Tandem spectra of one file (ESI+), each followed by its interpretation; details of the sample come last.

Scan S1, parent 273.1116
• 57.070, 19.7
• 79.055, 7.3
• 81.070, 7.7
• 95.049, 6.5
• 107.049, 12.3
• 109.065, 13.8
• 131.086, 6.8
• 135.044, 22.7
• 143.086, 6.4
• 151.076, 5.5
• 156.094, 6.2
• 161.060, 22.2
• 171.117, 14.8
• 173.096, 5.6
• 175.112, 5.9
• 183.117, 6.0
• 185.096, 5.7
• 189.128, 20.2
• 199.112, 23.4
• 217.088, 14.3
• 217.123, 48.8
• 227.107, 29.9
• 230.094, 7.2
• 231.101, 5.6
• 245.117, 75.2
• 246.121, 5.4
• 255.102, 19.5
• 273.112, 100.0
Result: Ion formula C16H17O4+; adduct and structure open. (p = 1.00). RT 5.6 min.
Annotated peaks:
- 57.070 C4H9+
- 79.055 C6H7+
- 81.070 C6H9+
- 95.049 C6H7O+
- 107.049 C7H7O+
- 109.065 C7H9O+
- 131.086 C10H11+
- 135.044 C8H7O2+
- 143.086 C11H11+
- 151.076 C9H11O2+
- 161.060 C10H9O2+
- 171.117 C13H15+
- 173.096 C12H13O+
- 175.112 C12H15O+ (C4H2O3 lost)
- 183.117 C14H15+ (C2H2O4 lost)
- 185.096 C13H13O+ (C3H4O3 lost)
- 189.128 C13H17O+ (C3O3 lost)
- 199.112 C14H15O+ (C2H2O3 lost)
- 217.123 C14H17O2+ (C2O2 lost)
- 227.107 C15H15O2+ (CH2O2 lost)
- 231.101 C14H15O3+ (C2H2O lost)
- 245.117 C15H17O3+ (CO lost)
- 255.102 C16H15O3+ (H2O lost)
- 273.112 C16H17O4+ precursor

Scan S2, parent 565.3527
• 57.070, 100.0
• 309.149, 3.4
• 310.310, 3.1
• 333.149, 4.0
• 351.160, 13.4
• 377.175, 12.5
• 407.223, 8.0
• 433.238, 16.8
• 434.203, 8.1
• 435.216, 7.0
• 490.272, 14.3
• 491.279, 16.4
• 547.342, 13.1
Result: Precursor ion composition C35H49O6+; no structure assigned. RT 5.9 min.
Annotated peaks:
- 57.070 C4H9+
- 333.149 C22H21O3+
- 351.160 C22H23O4+
- 377.175 C24H25O4+
- 407.223 C26H31O4+
- 433.238 C28H33O4+
- 435.216 C27H31O5+
- 490.272 C31H38O5+•
- 491.279 C31H39O5+ (C4H10O lost)
- 547.342 C35H47O5+ (H2O lost)

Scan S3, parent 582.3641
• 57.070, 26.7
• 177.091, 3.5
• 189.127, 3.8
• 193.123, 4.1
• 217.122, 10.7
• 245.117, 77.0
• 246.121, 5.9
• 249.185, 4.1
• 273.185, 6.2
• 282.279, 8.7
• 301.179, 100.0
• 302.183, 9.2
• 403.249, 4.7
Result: Ion formula C31H52NO9+; adduct and structure open. Another ion of the same compound would help confirm this. (p = 0.91). RT 5.5 min.
Annotated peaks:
- 57.070 C4H9+
- 193.123 C12H17O2+
- 217.122 C14H17O2+
- 245.117 C15H17O3+
- 249.185 C16H25O2+
- 273.185 C18H25O2+
- 282.279 C18H36NO+
- 301.179 C19H25O3+
- 403.249 C24H35O5+

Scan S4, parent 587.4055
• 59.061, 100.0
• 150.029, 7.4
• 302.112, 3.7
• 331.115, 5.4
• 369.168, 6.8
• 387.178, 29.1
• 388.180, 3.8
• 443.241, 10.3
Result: Ion formula C34H55N2O6+; adduct and structure open. Another ion of the same compound would help confirm this. (p = 0.91). RT 5.6 min.
Annotated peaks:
- 59.061 C2H7N2+

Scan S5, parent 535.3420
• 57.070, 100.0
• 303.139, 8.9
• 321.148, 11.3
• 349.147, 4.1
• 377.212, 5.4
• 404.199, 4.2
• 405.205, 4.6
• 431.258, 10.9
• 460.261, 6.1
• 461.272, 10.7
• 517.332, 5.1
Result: Precursor ion composition C34H47O5+; no structure assigned. RT 6.0 min.
Annotated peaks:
- 57.070 C4H9+
- 303.139 C21H19O2+
- 321.148 C21H21O3+
- 377.212 C25H29O3+
- 405.205 C26H29O4+
- 431.258 C29H35O3+
- 461.272 C30H37O4+ (C4H10O lost)
- 517.332 C34H45O4+ (H2O lost)

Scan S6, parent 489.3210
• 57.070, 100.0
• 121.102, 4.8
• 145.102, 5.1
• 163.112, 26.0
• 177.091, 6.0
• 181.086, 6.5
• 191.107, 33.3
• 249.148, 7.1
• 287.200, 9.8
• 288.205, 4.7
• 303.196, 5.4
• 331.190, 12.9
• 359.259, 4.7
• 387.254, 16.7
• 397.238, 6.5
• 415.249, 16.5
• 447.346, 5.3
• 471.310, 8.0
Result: Ion formula C29H45O6+; adduct and structure open. (p = 0.95). RT 5.7 min.
Annotated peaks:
- 57.070 C4H9+
- 121.102 C9H13+
- 145.102 C11H13+
- 163.112 C11H15O+
- 177.091 C11H13O2+
- 181.086 C10H13O3+
- 191.107 C12H15O2+
- 249.148 C15H21O3+
- 287.200 C19H27O2+
- 303.196 C19H27O3+
- 331.190 C20H27O4+
- 359.259 C23H35O3+
- 387.254 C24H35O4+
- 415.249 C25H35O5+ (C4H10O lost)
- 471.310 C29H43O5+ (H2O lost)

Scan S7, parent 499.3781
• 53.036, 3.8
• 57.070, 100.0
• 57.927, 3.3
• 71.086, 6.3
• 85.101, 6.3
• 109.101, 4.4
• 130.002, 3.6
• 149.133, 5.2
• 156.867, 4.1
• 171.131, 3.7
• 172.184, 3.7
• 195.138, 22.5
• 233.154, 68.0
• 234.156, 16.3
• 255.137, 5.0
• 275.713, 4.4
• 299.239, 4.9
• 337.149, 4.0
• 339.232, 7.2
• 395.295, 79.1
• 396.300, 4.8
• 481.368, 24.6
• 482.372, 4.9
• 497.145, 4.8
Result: Ion formula C32H51O4+; adduct and structure open. (p = 0.97). RT 6.0 min.
Annotated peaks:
- 57.070 C4H9+
- 71.086 C5H11+
- 85.101 C6H13+
- 109.101 C8H13+
- 149.133 C11H17+
- 195.138 C12H19O2+
- 233.154 C15H21O2+
- 255.137 C17H19O2+
- 339.232 C23H31O2+
- 395.295 C27H39O2+
- 481.368 C32H49O3+ (H2O lost)

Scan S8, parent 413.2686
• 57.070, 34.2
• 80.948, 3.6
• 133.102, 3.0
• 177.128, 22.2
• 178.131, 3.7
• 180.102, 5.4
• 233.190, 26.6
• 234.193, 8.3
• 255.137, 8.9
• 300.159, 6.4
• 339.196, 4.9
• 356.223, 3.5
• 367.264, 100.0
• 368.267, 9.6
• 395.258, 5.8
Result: C26H37O4+; most likely C26H36O4 as [M+H]+. No structure assigned. (p = 0.94). RT 5.6 min.
Annotated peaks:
- 57.070 C4H9+
- 177.128 C12H17O+
- 233.190 C16H25O+
- 255.137 C17H19O2+
- 339.196 C22H27O3+ (C4H10O lost)
- 367.264 C25H35O2+ (CH2O2 lost)
- 395.258 C26H35O3+ (H2O lost)

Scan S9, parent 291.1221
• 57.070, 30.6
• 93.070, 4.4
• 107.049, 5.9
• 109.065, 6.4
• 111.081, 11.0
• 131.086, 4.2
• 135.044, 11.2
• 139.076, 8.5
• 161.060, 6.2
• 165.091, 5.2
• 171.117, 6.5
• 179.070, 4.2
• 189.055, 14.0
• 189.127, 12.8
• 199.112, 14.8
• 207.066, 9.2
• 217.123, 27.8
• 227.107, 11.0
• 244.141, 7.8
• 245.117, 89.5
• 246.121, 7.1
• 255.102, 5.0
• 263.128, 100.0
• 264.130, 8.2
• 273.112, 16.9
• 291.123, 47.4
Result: Ion formula C16H19O5+; adduct and structure open. (p = 1.00). RT 5.6 min.
Annotated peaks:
- 57.070 C4H9+
- 93.070 C7H9+
- 107.049 C7H7O+
- 109.065 C7H9O+
- 111.081 C7H11O+
- 131.086 C10H11+
- 135.044 C8H7O2+
- 139.076 C8H11O2+
- 161.060 C10H9O2+
- 165.091 C10H13O2+
- 171.117 C13H15+
- 179.070 C10H11O3+
- 189.055 C11H9O3+
- 189.127 C13H17O+
- 199.112 C14H15O+ (C2H4O4 lost)
- 207.066 C11H11O4+ (C5H8O lost)
- 217.123 C14H17O2+ (C2H2O3 lost)
- 227.107 C15H15O2+ (CH2O2 + H2O lost)
- 245.117 C15H17O3+ (CH2O2 lost)
- 255.102 C16H15O3+ (2 H2O lost)
- 263.128 C15H19O4+ (CO lost)
- 273.112 C16H17O4+ (H2O lost)
- 291.123 C16H19O5+ precursor

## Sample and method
Source given for the study: environmental samples
Acquired on: Q Exactive
Study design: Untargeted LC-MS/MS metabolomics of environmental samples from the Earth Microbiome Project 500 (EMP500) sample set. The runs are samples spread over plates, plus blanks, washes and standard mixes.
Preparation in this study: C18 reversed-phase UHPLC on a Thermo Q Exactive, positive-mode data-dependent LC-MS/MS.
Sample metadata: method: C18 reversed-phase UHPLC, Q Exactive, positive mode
Data set: EMP 500 Metabolomics
